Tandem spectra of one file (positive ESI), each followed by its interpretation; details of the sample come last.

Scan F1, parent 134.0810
{56.0500 14.1 = C3H6N+ loss of C2H6O3; 56.9652 29.6; 57.0340 30.7 = C3H5O+ loss of C2H7NO2; 69.0339 29.0 = C4H5O+ loss of CH7NO2; 71.0130 4.5 = C3H3O2+ loss of C2H9NO; 73.0286 53.2 = C3H5O2+ loss of C2H7NO; 73.0650 51.0 = C4H9O+ loss of CH3NO2; 74.9311 51.3; 74.9377 25.5; 79.0543 12.7; 84.9595 5.1; 86.0600 22.1 = C4H8NO+ loss of CH4O2; 87.0440 4.5 = C4H7O2+ loss of CH5NO; 87.0996 5.0; 89.0596 23.1 = C4H9O2+ loss of CH3NO; 91.0541 5.3; 92.9002 24.6; 92.9491 14.0; 97.0075 5.0; 97.0284 13.2; 104.0703 13.0 = C4H10NO2+ loss of CH2O; 105.0695 6.1; 107.0493 11.7; 107.0855 6.9; 109.0283 6.8; 115.9640 19.4; 116.0706 29.8 = C5H10NO2+ loss of H2O; 134.0810 100.0 = C5H12NO3+ (precursor)}
Result: Composition C5H12NO3+; not identified further. (p = 0.93). Observed at 49 s.

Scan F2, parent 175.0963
{57.0339 3.1; 59.0495 7.6 = C3H7O+; 69.0339 4.1 = C4H5O+; 73.0286 2.9; 74.9312 3.7; 87.0440 100.0 = C4H7O2+ loss of C4H8O2; 88.0474 2.3; 92.8999 6.0; 97.0076 2.2; 104.0703 2.2; 106.9917 6.7; 125.0025 16.1; 126.9552 2.3; 133.9270 7.5; 146.0811 3.5; 148.0965 4.9; 151.9376 19.8; 158.0029 3.1}
Result: Composition C8H15O4+; not identified further. Possibly formed in the source. (p = 0.94). Observed at 52 s.

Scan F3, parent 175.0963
{57.0340 2.2; 59.0496 7.5 = C3H7O+; 69.0339 5.8 = C4H5O+; 73.0287 3.5; 74.9311 5.7; 87.0441 100.0 = C4H7O2+ loss of C4H8O2; 88.0474 2.1; 92.9001 8.4; 97.0075 2.5; 104.0707 2.7; 106.9920 6.6; 125.0024 11.8; 126.9555 2.6; 133.9267 6.8; 146.0811 3.9; 148.0969 6.1; 151.9377 19.6; 158.0033 4.3}
Result: Composition C8H15O4+; not identified further. Possibly formed in the source. (p = 0.94). Observed at 81 s.

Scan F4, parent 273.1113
{84.9597 6.1; 107.0490 69.1 = C7H7O+; 137.0596 100.0 = C8H9O2+; 138.0633 3.0; 158.9281 2.3; 176.9368 2.4; 204.9337 2.2; 211.0770 2.2; 232.9279 17.7; 250.9391 6.9}
Result: Composition C16H17O4+; not identified further. (p = 1.00). Observed at 84 s.

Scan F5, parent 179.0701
{69.0338 2.7; 73.0287 100.0 = C3H5O2+; 85.0285 9.2 = C4H5O2+ loss of C6H6O; 89.0596 10.8; 91.0542 3.8; 105.0334 3.1; 119.0492 17.2 = C8H7O+ loss of C2H4O2; 121.0648 4.2 = C8H9O+ loss of C2H2O2; 127.0384 5.1 = C6H7O3+ loss of C4H4; 147.0440 27.2 = C9H7O2+ loss of CH4O; 155.9746 6.7; 179.0710 4.8 = C10H11O3+ (precursor)}
Result: Composition C10H11O3+; not identified further. (p = 1.00). Observed at 92 s.

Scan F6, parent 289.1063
{80.9481 2.1; 84.9598 3.9; 90.9766 7.2; 133.0283 56.2 = C8H5O2+; 137.0597 100.0 = C8H9O2+; 138.0627 2.9; 139.0387 2.1; 151.0393 19.8 = C8H7O3+; 165.0547 20.9 = C9H9O3+; 219.0168 2.3; 220.9350 2.0; 224.8966 3.5; 242.9069 4.6; 247.0130 2.9}
Result: C16H17O5+; most likely C16H16O5 as [M+H]+. No structure assigned. Class: Stilbenes. (p = 0.98). Observed at 101 s.
Candidates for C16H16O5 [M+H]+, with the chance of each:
  1,2-bis(4-hydroxy-3-methoxyphenyl)ethanone, COc1cc(CC(=O)c2ccc(O)c(OC)c2)ccc1O (0.12)
  COc1ccc(C(=O)Cc2ccc(O)c(OC)c2)c(O)c1 (0.03)
  not listed (0.85)

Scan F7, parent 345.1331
{73.0286 4.6 = C3H5O2+; 89.0597 42.9 = C4H9O2+; 90.0630 2.1; 107.0491 17.1 = C7H7O+; 133.0858 32.2 = C6H13O3+; 137.0596 100.0 = C8H9O2+; 149.0599 6.5 = C9H9O2+; 175.0751 4.6 = C11H11O2+; 177.1116 8.7; 191.0699 5.2 = C11H11O3+; 243.1011 2.2; 255.1011 4.3 = C16H15O3+ loss of C3H6O3; 267.1001 3.5; 297.1112 4.1 = C18H17O4+ loss of CH4O2; 327.2007 14.1; 328.2046 5.0; 345.1338 5.5 = C19H21O6+ (precursor)}
Result: C19H21O6+; most likely C19H20O6 as [M+H]+. No structure assigned. (p = 0.83). Observed at 112 s.

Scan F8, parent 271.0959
{55.0183 3.7 = C3H3O+; 91.0541 11.3 = C7H7+; 107.0491 4.1 = C7H7O+; 119.0490 16.0 = C8H7O+; 121.0647 5.0 = C8H9O+; 137.0596 6.0 = C8H9O2+; 141.0697 5.2 = C11H9+; 149.0596 6.7 = C9H9O2+; 153.0697 16.3 = C12H9+; 155.0854 15.2 = C12H11+; 165.0698 54.1 = C13H9+; 168.0568 3.6; 177.0547 5.1 = C10H9O3+ loss of C6H6O; 181.0648 9.3 = C13H9O+ loss of C3H6O3; 182.0725 4.7; 183.0803 54.5 = C13H11O+ loss of C3H4O3; 193.0638 19.7 = C14H9O+ loss of C2H6O3; 207.0438 5.5; 210.0673 3.8; 211.0752 59.5 = C14H11O2+ loss of C2H4O2; 212.0818 7.9; 221.0595 20.8 = C15H9O2+ loss of CH6O2; 225.0909 4.6 = C15H13O2+ loss of CH2O2; 228.0780 6.3 = C14H12O3+•; 239.0701 11.0 = C15H11O3+ loss of CH4O; 242.0936 6.7 = C15H14O3+•; 243.1012 5.7 = C15H15O3+ loss of CO; 271.0960 100.0 = C16H15O4+ (precursor)}
Result: Composition C16H15O4+; not identified further. Class: Stilbenes. (p = 1.00). Observed at 124 s.

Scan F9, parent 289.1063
{107.0491 3.1; 121.0283 44.6 = C7H5O2+; 123.0439 3.6; 149.0596 31.3 = C9H9O2+; 177.0546 100.0 = C10H9O3+; 178.0578 4.1; 183.0801 2.9; 211.0749 4.3 = C14H11O2+ loss of C2H6O3; 239.0698 2.9; 243.1019 5.1 = C15H15O3+ loss of CH2O2; 271.0963 10.2 = C16H15O4+ loss of H2O}
Result: C16H17O5+; most likely C16H16O5 as [M+H]+. No structure assigned. (p = 0.99). Observed at 126 s.
Candidates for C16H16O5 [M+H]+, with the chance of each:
  COc1cc(C=CC(=O)C2=CCC(=O)CC2O)ccc1O (0.09)
  COc1cc(C=CC(=O)C2C(=O)CC=CC2O)ccc1O (0.08)
  COc1ccc(CC(O)C(=O)c2ccc(O)cc2)c(O)c1 (0.06)
  not listed (0.77)

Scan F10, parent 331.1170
{107.0490 31.2 = C7H7O+; 119.0490 9.1 = C8H7O+; 121.0650 11.0 = C8H9O+; 123.0441 7.5 = C7H7O2+; 131.0488 7.8 = C9H7O+; 137.0596 100.0 = C8H9O2+; 149.0597 96.2 = C9H9O2+; 151.0754 15.5 = C9H11O2+; 161.0596 50.8 = C10H9O2+; 162.0667 8.0; 165.0547 10.7 = C9H9O3+; 165.0697 6.9 = C13H9+; 177.0543 10.8 = C10H9O3+; 181.0651 18.6 = C13H9O+; 193.0645 10.2 = C14H9O+; 213.0909 29.7 = C14H13O2+; 221.0596 21.9 = C15H9O2+; 225.0910 53.4 = C15H13O2+; 238.0631 9.1; 241.0857 29.3 = C15H13O3+ loss of C3H6O3; 253.0854 86.3 = C16H13O3+ loss of C2H6O3; 254.0924 13.5; 273.1120 16.3 = C16H17O4+ loss of C2H2O2; 281.0798 7.2 = C17H13O4+ loss of CH6O2; 285.1111 33.7 = C17H17O4+ loss of CH2O2; 301.1059 26.1 = C17H17O5+ loss of CH2O; 313.1053 20.7; 331.1160 66.6 = C18H19O6+ (precursor)}
Result: C18H19O6+; most likely C18H18O6 as [M+H]+. No structure assigned. (p = 0.95). Observed at 126 s.
Candidates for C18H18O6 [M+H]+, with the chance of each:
  Ficusal, COc1cc(C2Oc3c(OC)cc(C=O)cc3C2CO)ccc1O (0.18)
  COc1cc(O)cc(C2Oc3c(OC)cc(C=O)cc3C2CO)c1 (0.05)
  3,4-bis(4-hydroxy-3-methoxyphenyl)oxolan-2-one, COc1cc(C2COC(=O)C2c2ccc(O)c(OC)c2)ccc1O (0.05)
  not listed (0.72)

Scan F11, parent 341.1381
{87.0440 3.3; 105.0698 10.9 = C8H9+; 119.0489 4.0; 133.0647 17.3 = C9H9O+; 137.0596 100.0 = C8H9O2+; 138.0631 4.1; 147.0439 4.8 = C9H7O2+; 147.0802 3.0; 159.0803 4.1 = C11H11O+; 161.0597 49.1 = C10H9O2+; 172.0517 5.0; 175.0752 34.2 = C11H11O2+; 187.0752 37.5 = C12H11O2+; 189.0909 3.7; 191.0853 3.3; 217.0859 5.5 = C13H13O3+; 219.0805 7.9 = C16H11O+; 231.0799 3.2; 247.0754 6.0 = C17H11O2+ loss of C3H10O3; 251.1064 19.1 = C17H15O2+ loss of C3H6O3; 263.1059 4.0 = C18H15O2+ loss of C2H6O3; 279.1009 16.2 = C18H15O3+ loss of C2H6O2; 291.1006 10.9 = C19H15O3+ loss of CH6O2; 296.1039 3.9; 309.1115 7.9 = C19H17O4+ loss of CH4O; 311.1267 15.1 = C19H19O4+ loss of CH2O; 323.1276 5.6 = C20H19O4+ loss of H2O; 341.1380 3.7 = C20H21O5+ (precursor)}
Result: Composition C20H21O5+; not identified further. (p = 1.00). Observed at 128 s.

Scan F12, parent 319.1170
{137.0596 5.0 = C8H9O2+; 149.0596 32.8 = C9H9O2+; 150.0629 2.0; 151.0389 58.6 = C8H7O3+; 151.0746 3.0; 152.0423 2.3; 177.0545 100.0 = C10H9O3+; 178.0578 5.6; 181.0644 3.6; 209.0596 2.5; 213.0908 5.0 = C14H13O2+; 241.0856 6.4 = C15H13O3+ loss of C2H6O3; 273.1115 12.3 = C16H17O4+ loss of CH2O2; 301.1059 6.7 = C17H17O5+ loss of H2O}
Result: C17H19O6+; most likely C17H18O6 as [M+H]+. No structure assigned. (p = 1.00). Observed at 129 s.
Candidates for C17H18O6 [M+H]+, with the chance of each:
  COc1cc(C(=O)C(CO)c2ccc(O)c(OC)c2)ccc1O (0.41)
  Erone, COc1cc(C(=O)C(CO)Oc2ccccc2OC)ccc1O (0.18)
  COc1ccc(C(=O)C(O)Cc2ccc(O)c(OC)c2)c(O)c1 (0.07)
  COc1ccc(O)c(C(=O)C(CO)c2ccc(OC)c(O)c2)c1 (0.04)
  not listed (0.30)

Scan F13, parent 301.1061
{89.0596 66.8; 90.0629 4.3; 107.0491 13.9 = C7H7O+; 121.0648 23.5 = C8H9O+; 133.0648 5.7 = C9H9O+; 133.0858 31.2; 134.0891 4.1; 137.0596 12.3 = C8H9O2+; 149.0596 46.2 = C9H9O2+; 151.0388 33.3 = C8H7O3+; 163.0754 5.4 = C10H11O2+; 177.0544 100.0 = C10H9O3+; 177.1122 9.6; 178.0582 5.4; 181.0645 4.9 = C13H9O+; 195.0799 5.4 = C14H11O+; 197.0955 14.4 = C14H13O+; 223.0749 6.2 = C15H11O2+ loss of C2H6O3; 223.1121 6.7 = C16H15O+ loss of CH2O4; 225.0913 14.9 = C15H13O2+ loss of C2H4O3; 241.0856 6.1 = C15H13O3+ loss of C2H4O2; 255.1021 9.3 = C16H15O3+ loss of CH2O2; 257.1171 15.4 = C16H17O3+ loss of CO2; 270.0831 4.2; 273.1121 6.1 = C16H17O4+ loss of CO; 283.1748 21.4; 284.1775 5.7; 301.1030 12.1}
Result: Composition C17H17O5+; not identified further. (p = 0.99). Observed at 130 s.

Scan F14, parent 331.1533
{91.0541 8.6 = C7H7+; 107.0489 14.4 = C7H7O+; 119.0492 11.7 = C8H7O+; 121.0649 13.0 = C8H9O+; 129.0698 6.8 = C10H9+; 131.0493 7.6 = C9H7O+; 137.0596 72.9 = C8H9O2+; 149.0597 65.2 = C9H9O2+; 151.0754 100.0 = C9H11O2+; 157.0650 9.4 = C11H9O+; 161.0596 15.3 = C10H9O2+; 163.0753 43.7 = C10H11O2+; 189.0907 34.6 = C12H13O2+; 195.0804 17.6 = C14H11O+; 221.0599 8.0; 221.0965 6.5 = C16H13O+; 223.0754 8.2; 225.0905 17.5 = C15H13O2+; 227.1064 29.2 = C15H15O2+; 253.0858 22.4 = C16H13O3+ loss of C3H10O2; 253.1211 14.0; 255.1013 31.6 = C16H15O3+ loss of C3H8O2; 257.1161 9.5 = C16H17O3+ loss of C3H6O2; 267.1013 8.3 = C17H15O3+ loss of C2H8O2; 285.1114 19.8 = C17H17O4+ loss of C2H6O; 287.1268 28.6 = C17H19O4+ loss of C2H4O; 313.1062 6.0; 313.1422 9.2 = C19H21O4+ loss of H2O}
Result: Composition C19H23O5+; not identified further. (p = 1.00). Observed at 131 s.

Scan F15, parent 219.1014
{87.0441 47.6 = C4H7O2+; 129.0697 10.8 = C10H9+ loss of C3H6O3; 131.0487 3.9; 131.0855 22.7 = C10H11+ loss of C3H4O3; 141.0699 12.0 = C11H9+ loss of C2H6O3; 157.0648 13.9 = C11H9O+ loss of C2H6O2; 158.0724 6.4; 159.0804 22.9 = C11H11O+ loss of C2H4O2; 169.0645 12.0 = C12H9O+ loss of CH6O2; 170.0719 3.3; 172.9422 4.3; 174.0675 39.0 = C11H10O2+•; 175.0754 16.3 = C11H11O2+ loss of C2H4O; 186.0675 9.0; 189.0909 97.7 = C12H13O2+ loss of CH2O; 190.0941 5.9; 190.9523 5.6; 191.1073 6.4 = C12H15O2+ loss of CO; 201.0910 33.4 = C13H13O2+ loss of H2O; 219.1015 100.0 = C13H15O3+ (precursor)}
Result: Composition C13H15O3+; not identified further. (p = 1.00). Observed at 131 s.

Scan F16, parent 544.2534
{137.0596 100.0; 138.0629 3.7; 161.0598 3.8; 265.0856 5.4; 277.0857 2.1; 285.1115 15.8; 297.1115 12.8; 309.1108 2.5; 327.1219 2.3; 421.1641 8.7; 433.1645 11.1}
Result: Not annotated. Observed at 135 s.

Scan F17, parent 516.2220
{137.0596 100.0 = C8H9O2+; 138.0632 4.1; 161.0595 2.7; 253.0852 2.0; 265.0852 6.4 = C17H13O3+; 277.0845 2.3; 285.1115 19.1 = C17H17O4+; 297.1112 10.2 = C18H17O4+; 421.1642 5.2 = C25H25O6+ loss of C2H9NO3; 433.1643 6.0 = C26H25O6+ loss of CH9NO3}
Result: C27H34NO9+; most likely C27H30O9 as [M+NH4]+. No structure assigned. (p = 0.94). Observed at 136 s.
Candidates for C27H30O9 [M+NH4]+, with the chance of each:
  COc1cc(C(CO)C(O)c2cc(OC)c3c(c2)C(CO)C(c2ccc(O)c(OC)c2)O3)ccc1O (0.45)
  not listed (0.55)

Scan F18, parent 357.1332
{55.0183 7.4 = C3H3O+; 125.0596 5.4 = C7H9O2+; 137.0596 100.0 = C8H9O2+; 138.0629 5.2; 147.0438 8.1 = C9H7O2+; 149.0595 5.7 = C9H9O2+; 150.0678 5.1; 161.0598 9.1 = C10H9O2+; 162.0676 8.1; 165.0545 5.6 = C9H9O3+; 175.0752 28.9 = C11H11O2+; 177.0546 15.6 = C10H9O3+; 185.0597 7.8 = C12H9O2+; 187.0752 5.8 = C12H11O2+; 191.0700 5.1 = C11H11O3+; 203.0701 53.6 = C12H11O3+; 215.0701 19.1 = C13H11O3+; 247.0749 5.3 = C17H11O2+; 249.0904 8.2 = C17H13O2+; 277.0851 17.2 = C18H13O3+ loss of C2H8O3; 279.1006 7.2 = C18H15O3+ loss of C2H6O3; 294.0881 6.8; 307.0956 11.5 = C19H15O4+ loss of CH6O2; 309.1112 12.5 = C19H17O4+ loss of CH4O2; 321.1114 5.6 = C20H17O4+ loss of 2 H2O; 327.1220 11.4 = C19H19O5+ loss of CH2O; 339.1224 8.4 = C20H19O5+ loss of H2O; 357.1332 15.4 = C20H21O6+ (precursor)}
Result: Composition C20H21O6+; not identified further. (p = 1.00). Observed at 139 s.

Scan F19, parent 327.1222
{55.0183 3.6; 73.0286 13.0 = C3H5O2+; 87.0439 11.7 = C4H7O2+; 89.0597 100.0; 107.0490 5.9 = C7H7O+; 111.0437 3.3; 121.0643 4.6 = C8H9O+; 133.0283 6.6 = C8H5O2+; 133.0858 56.1; 137.0596 14.3 = C8H9O2+; 149.0598 6.5 = C9H9O2+; 150.0676 4.7; 151.0391 11.4 = C8H7O3+; 175.0751 8.5 = C11H11O2+; 177.0546 5.9 = C10H9O3+; 177.1120 11.2; 203.0700 8.4 = C12H11O3+; 249.0911 8.7 = C17H13O2+ loss of C2H6O3; 267.1012 7.6 = C17H15O3+ loss of C2H4O2; 277.0850 10.7 = C18H13O3+ loss of CH6O2; 283.0950 4.6; 283.1745 11.4; 294.0869 4.2; 295.0957 3.6; 297.1113 3.7; 299.1272 7.6 = C18H19O4+ loss of CO; 309.1102 7.0; 327.1218 17.4 = C19H19O5+ (precursor)}
Result: Composition C19H19O5+; not identified further. (p = 0.98). Observed at 140 s.

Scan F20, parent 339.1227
{102.0463 4.8; 103.0543 4.9 = C8H7+; 105.0702 6.3 = C8H9+; 121.0651 4.9 = C8H9O+; 130.0410 9.5; 131.0490 12.3 = C9H7O+; 133.0647 11.2 = C9H9O+; 137.0596 51.4 = C8H9O2+; 147.0441 7.4 = C9H7O2+; 149.0601 7.4 = C9H9O2+; 161.0595 31.4 = C10H9O2+; 162.0675 83.1 = C10H10O2+•; 175.0753 6.5 = C11H11O2+; 177.0547 20.7 = C10H9O3+; 187.0756 5.7 = C12H11O2+; 215.0698 11.2 = C13H11O3+; 219.0807 6.6 = C16H11O+; 247.0763 5.7; 251.1066 5.0 = C17H15O2+ loss of C3H4O3; 261.0911 9.8 = C18H13O2+ loss of C2H6O3; 277.0859 7.5 = C18H13O3+ loss of C2H6O2; 279.1011 11.0 = C18H15O3+ loss of C2H4O2; 307.0957 100.0 = C19H15O4+ loss of CH4O; 308.1012 9.5; 309.1122 5.6 = C19H17O4+ loss of CH2O; 311.1268 5.1 = C19H19O4+ loss of CO; 321.1126 8.3 = C20H17O4+ loss of H2O; 339.1223 21.3 = C20H19O5+ (precursor)}
Result: Composition C20H19O5+; not identified further. (p = 1.00). Observed at 140 s.

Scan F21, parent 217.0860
{55.0183 27.3 = C3H3O+; 111.0442 5.9 = C6H7O2+; 128.0621 2.9; 129.0699 27.0 = C10H9+ loss of C3H4O3; 139.0542 2.0; 141.0697 2.2; 143.0852 11.0 = C11H11+ loss of C2H2O3; 155.0705 7.8; 156.0571 7.8; 157.0648 53.1 = C11H9O+ loss of C2H4O2; 158.0719 2.0; 161.0960 2.3; 167.0497 2.1; 168.0565 1.9; 171.0803 25.1 = C12H11O+ loss of CH2O2; 173.0807 6.8; 174.0673 31.0 = C11H10O2+•; 175.0753 25.6 = C11H11O2+ loss of C2H2O; 184.0514 3.0; 185.0596 22.7 = C12H9O2+ loss of CH4O; 187.0752 34.1 = C12H11O2+ loss of CH2O; 189.0907 56.2 = C12H13O2+ loss of CO; 199.0753 93.3 = C13H11O2+ loss of H2O; 200.0785 3.2; 202.0618 2.5; 217.0858 100.0 = C13H13O3+ (precursor)}
Result: Composition C13H13O3+; not identified further. (p = 1.00). Observed at 141 s.

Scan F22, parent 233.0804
{81.0335 5.1 = C5H5O+; 115.0540 2.5; 117.0697 3.2; 129.0695 9.9 = C10H9+; 137.0595 3.6; 145.0646 3.6; 157.0651 7.4 = C11H9O+ loss of C2H4O3; 160.0520 8.6; 174.0671 13.6 = C11H10O2+•; 175.0752 100.0 = C11H11O2+ loss of C2H2O2; 176.0784 5.3; 177.0911 3.8; 187.0751 29.0 = C12H11O2+ loss of CH2O2; 189.0906 16.6 = C12H13O2+ loss of CO2; 205.0856 2.7; 215.0702 9.9 = C13H11O3+ loss of H2O; 233.0800 36.0 = C13H13O4+ (precursor)}
Result: Composition C13H13O4+; not identified further. (p = 1.00). Observed at 142 s.

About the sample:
Source given for the study: environmental samples
Instrument: Q Exactive
Preparation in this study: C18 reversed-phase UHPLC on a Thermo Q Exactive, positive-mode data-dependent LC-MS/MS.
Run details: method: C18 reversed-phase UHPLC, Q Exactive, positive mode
Project: EMP 500 Metabolomics
